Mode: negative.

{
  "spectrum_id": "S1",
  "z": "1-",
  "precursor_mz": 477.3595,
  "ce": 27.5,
  "peakList": [[59.0139, 21, "C2H3O2-"], [67.0898, 2], [96.9598, 5], [112.0223, 3], [373.3452, 4], [415.3597, 25, "C28H47O2- (CH2O3 lost)"], [417.3386, 34, "C27H45O3- (C2H4O2 lost)"], [477.3616, 100, "precursor"]]
}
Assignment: The ion is C29H49O5-. Confidence 0.90.

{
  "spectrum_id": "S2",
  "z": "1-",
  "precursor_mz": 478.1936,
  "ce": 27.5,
  "peakList": [[59.0137, 2], [72.0090, 3], [89.0246, 7, "C3H5O3-"], [93.0344, 3], [101.0246, 2], [119.0502, 8, "C8H7O-"], [163.0400, 20, "C9H7O3-"], [180.0667, 100, "C9H10NO3-"], [297.1189, 23, "C11H21O9-"], [478.1995, 2]]
}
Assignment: The ion is best explained as C20H32NO12-.

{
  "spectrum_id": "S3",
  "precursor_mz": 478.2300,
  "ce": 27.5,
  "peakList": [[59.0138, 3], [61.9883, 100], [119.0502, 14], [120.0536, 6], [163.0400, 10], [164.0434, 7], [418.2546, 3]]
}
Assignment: No confident match or formula.

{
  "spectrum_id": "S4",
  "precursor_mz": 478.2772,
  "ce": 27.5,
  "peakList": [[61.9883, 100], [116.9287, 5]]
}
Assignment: Not annotated.

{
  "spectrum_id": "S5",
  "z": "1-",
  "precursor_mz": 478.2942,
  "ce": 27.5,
  "peakList": [[78.9590, 100, "O3P-"], [96.9696, 9, "H2O4P-"], [152.9958, 29, "C3H6O5P-"], [171.0064, 46, "C3H8O6P-"], [404.2588, 5, "C20H39NO5P- (C3H6O2 lost)"], [478.2944, 87, "precursor"]]
}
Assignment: C23H45NO7P-; most likely C23H46NO7P as [M-H]-. No structure assigned. Class: Glycerophospholipids. Confidence 0.99.
Candidates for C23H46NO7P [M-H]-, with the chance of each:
- GP-NAE 18:1, CCCCCCCCC=CCCCCCCCC(=O)NCCOP(=O)(O)OCC(O)CO, p=0.49
- CCCCCCCCC=CCCCCCCCC(=O)C(CN)OP(=O)(O)OCC(O)CO, p=0.08
- not listed, p=0.43

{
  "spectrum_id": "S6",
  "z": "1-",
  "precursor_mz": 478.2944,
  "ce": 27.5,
  "peakList": [[78.9590, 100, "O3P-"], [96.9695, 10, "H2O4P-"], [152.9960, 29, "C3H6O5P-"], [171.0064, 49, "C3H8O6P-"], [404.2596, 3], [478.2942, 100, "precursor"]]
}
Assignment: C23H45NO7P-; most likely C23H46NO7P as [M-H]-. No structure assigned. Class: Glycerophospholipids. Confidence 0.99.
Candidates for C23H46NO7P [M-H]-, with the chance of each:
- GP-NAE 18:1, CCCCCCCCC=CCCCCCCCC(=O)NCCOP(=O)(O)OCC(O)CO, p=0.49
- CCCCCCCCC=CCCCCCCCC(=O)C(CN)OP(=O)(O)OCC(O)CO, p=0.08
- not listed, p=0.43

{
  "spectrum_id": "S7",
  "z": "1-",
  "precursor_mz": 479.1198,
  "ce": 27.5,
  "peakList": [[72.9930, 22, "C2HO3-"], [93.0344, 23, "C6H5O-"], [123.0450, 7, "C7H7O2-"], [135.0451, 11, "C8H7O2-"], [137.0244, 100, "C7H5O3-"], [179.0348, 18, "C9H7O4-"], [197.0456, 25, "C9H9O5-"], [341.0878, 3], [479.1196, 33, "precursor"]]
}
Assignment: C22H23O12-; most likely C22H24O12 as [M-H]-. No structure assigned. Confidence 0.97.

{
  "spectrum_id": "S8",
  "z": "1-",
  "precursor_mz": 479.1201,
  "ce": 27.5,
  "peakList": [[72.9930, 21, "C2HO3-"], [83.0503, 23, "C5H7O-"], [111.0450, 22, "C6H7O2-"], [115.0398, 14, "C5H7O3-"], [116.9287, 12], [121.0295, 29, "C7H5O2-"], [127.0401, 61, "C6H7O3-"], [155.0350, 50, "C7H7O4-"], [199.0250, 25, "C8H7O6-"], [217.0354, 100, "C8H9O7-"]]
}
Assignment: The ion is C22H23O12-. Confidence 0.96.

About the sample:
Organism listed for the study: Coptis chinensis
Mass spectrometer: Q Exactive
Data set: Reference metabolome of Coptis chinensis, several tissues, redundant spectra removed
